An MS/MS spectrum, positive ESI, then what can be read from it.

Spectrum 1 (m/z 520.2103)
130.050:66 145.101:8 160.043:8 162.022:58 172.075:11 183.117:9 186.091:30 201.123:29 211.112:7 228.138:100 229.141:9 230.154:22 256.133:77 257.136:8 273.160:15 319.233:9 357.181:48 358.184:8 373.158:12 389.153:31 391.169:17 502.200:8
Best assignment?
The ion is C25H34N3O7S+. This ion alone may not settle the call. RT = 4.2 min.
Peak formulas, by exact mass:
502.200 = C25H32N3O6S+
391.169 = C20H27N2O4S+
389.153 = C20H25N2O4S+
373.158 = C20H25N2O3S+
357.181 = C20H25N2O4+
273.160 = C16H21N2O2+
230.154 = C15H20NO+
228.138 = C15H18NO+
186.091 = C12H12NO+
183.117 = C14H15+
172.075 = C11H10NO+
162.022 = C5H8NO3S+
160.043 = C6H10NO2S+
145.101 = C11H13+
130.050 = C5H8NO3+

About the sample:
Organism or sample type: Streptomyces sp.
Acquired on: Q Exactive
Time: 14 days
Method: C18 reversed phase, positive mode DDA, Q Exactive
Extract: methanol
Material: culture extract
Medium: ISP-2 agar
Dataset: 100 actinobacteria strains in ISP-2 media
